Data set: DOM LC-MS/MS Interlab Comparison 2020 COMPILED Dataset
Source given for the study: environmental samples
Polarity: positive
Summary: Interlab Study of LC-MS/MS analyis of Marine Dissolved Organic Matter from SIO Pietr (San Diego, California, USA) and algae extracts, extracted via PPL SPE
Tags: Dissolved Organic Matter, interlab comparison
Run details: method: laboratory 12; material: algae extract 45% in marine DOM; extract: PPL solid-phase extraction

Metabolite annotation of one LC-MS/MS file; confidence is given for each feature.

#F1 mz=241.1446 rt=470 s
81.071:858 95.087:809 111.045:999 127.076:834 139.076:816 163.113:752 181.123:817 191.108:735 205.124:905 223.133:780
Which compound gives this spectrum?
Ion C13H21O4+, likely [M+H]+ of C13H20O4; structure open.
Peak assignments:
- 205.124 C13H17O2+ loss of 2 H2O
- 191.108 C12H15O2+ loss of CH6O2
- 181.123 C11H17O2+ loss of C2H4O2
- 163.113 C11H15O+ loss of C2H6O3
- 139.076 C8H11O2+ loss of C5H10O2
- 127.076 C7H11O2+ loss of C6H10O2
- 111.045 C6H7O2+ loss of C7H14O2
- 95.087 C7H11+ loss of C6H10O4
- 81.071 C6H9+ loss of C7H12O4

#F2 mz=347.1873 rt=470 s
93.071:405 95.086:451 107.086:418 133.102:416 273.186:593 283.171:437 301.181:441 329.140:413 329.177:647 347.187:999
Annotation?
Composition C20H27O5+; not identified further.
Peak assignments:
- 347.187 C20H27O5+ (precursor)
- 329.177 C20H25O4+ loss of H2O
- 301.181 C19H25O3+ loss of CH2O2
- 283.171 C19H23O2+ loss of CH2O2 + H2O
- 273.186 C18H25O2+ loss of C2H2O3
- 107.086 C8H11+
- 95.086 C7H11+
- 93.071 C7H9+

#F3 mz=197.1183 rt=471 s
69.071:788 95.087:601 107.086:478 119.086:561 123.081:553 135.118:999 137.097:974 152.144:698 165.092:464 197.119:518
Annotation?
Composition C11H17O3+; not identified further.
Peak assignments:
- 197.119 C11H17O3+ (precursor)
- 165.092 C10H13O2+ loss of CH4O
- 137.097 C9H13O+ loss of C2H4O2
- 135.118 C10H15+ loss of CH2O3
- 119.086 C9H11+ loss of C2H6O3
- 107.086 C8H11+ loss of C3H6O3
- 95.087 C7H11+ loss of C4H6O3
- 69.071 C5H9+ loss of C6H8O3

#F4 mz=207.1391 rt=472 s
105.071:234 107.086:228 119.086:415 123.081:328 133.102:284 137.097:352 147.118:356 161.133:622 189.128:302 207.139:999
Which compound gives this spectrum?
Composition C13H19O2+; not identified further.
Peak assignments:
- 207.139 C13H19O2+ (precursor)
- 189.128 C13H17O+ loss of H2O
- 161.133 C12H17+ loss of CH2O2
- 147.118 C11H15+ loss of C2H4O2
- 137.097 C9H13O+ loss of C4H6O
- 119.086 C9H11+ loss of C4H8O2
- 107.086 C8H11+ loss of C5H8O2
- 105.071 C8H9+ loss of C5H10O2

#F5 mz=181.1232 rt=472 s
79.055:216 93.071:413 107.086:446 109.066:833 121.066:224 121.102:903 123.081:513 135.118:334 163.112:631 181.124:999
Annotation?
Composition C11H17O2+; not identified further.
Peak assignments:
- 181.124 C11H17O2+ (precursor)
- 163.112 C11H15O+ loss of H2O
- 135.118 C10H15+ loss of CH2O2
- 121.066 C8H9O+ loss of C3H8O
- 109.066 C7H9O+ loss of C4H8O
- 107.086 C8H11+ loss of C3H6O2
- 93.071 C7H9+ loss of C4H8O2
- 79.055 C6H7+ loss of C5H10O2

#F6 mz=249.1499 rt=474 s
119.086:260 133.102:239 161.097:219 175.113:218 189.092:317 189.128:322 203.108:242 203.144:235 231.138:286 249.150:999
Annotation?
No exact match. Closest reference: Walleminone, C=C1CC(O)C(O)C(C)C(=O)CC2C1CC2(C)C ([M+H-H2O]+ 235.1693), shifted by +13.9793 (+O -H2). Ion formula C15H21O3+. The formula is firmer than the structure.
Peak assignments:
- 249.150 C15H21O3+ (precursor)
- 231.138 C15H19O2+ loss of H2O
- 203.144 C14H19O+ loss of CH2O2
- 189.128 C13H17O+ loss of C2H4O2
- 189.092 C12H13O2+ loss of C3H8O
- 175.113 C12H15O+ loss of C3H6O2
- 161.097 C11H13O+ loss of C4H8O2
- 119.086 C9H11+ loss of C6H10O3

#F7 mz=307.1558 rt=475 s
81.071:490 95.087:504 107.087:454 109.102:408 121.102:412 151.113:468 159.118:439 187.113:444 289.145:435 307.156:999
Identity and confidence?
Ion C17H23O5+, likely [M+H]+ of C17H22O5; structure open.
Peak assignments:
- 307.156 C17H23O5+ (precursor)
- 289.145 C17H21O4+ loss of H2O
- 187.113 C13H15O+ loss of C4H8O4
- 159.118 C12H15+ loss of C5H8O5
- 151.113 C10H15O+ loss of C7H8O4
- 109.102 C8H13+ loss of C9H10O5
- 107.087 C8H11+
- 95.087 C7H11+
- 81.071 C6H9+

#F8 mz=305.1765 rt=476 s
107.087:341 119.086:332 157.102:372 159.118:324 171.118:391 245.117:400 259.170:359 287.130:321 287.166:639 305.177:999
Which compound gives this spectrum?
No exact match. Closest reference: parthenolide, C=C1C(=O)OC2C1CCC(C)=CCCC1(C)OC21 ([M+H]+ 249.1485), shifted by +56.0262 (+C3H4O). That gives C18H24O4 ([M+H]+). The link is tentative.
Peak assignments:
- 305.177 C18H25O4+ (precursor)
- 287.166 C18H23O3+ loss of H2O
- 259.170 C17H23O2+ loss of CH2O2
- 245.117 C15H17O3+ loss of C3H8O
- 171.118 C13H15+ loss of C5H10O4
- 159.118 C12H15+ loss of C6H10O4
- 157.102 C12H13+ loss of C6H12O4
- 119.086 C9H11+ loss of C9H14O4
- 107.087 C8H11+ loss of C10H14O4
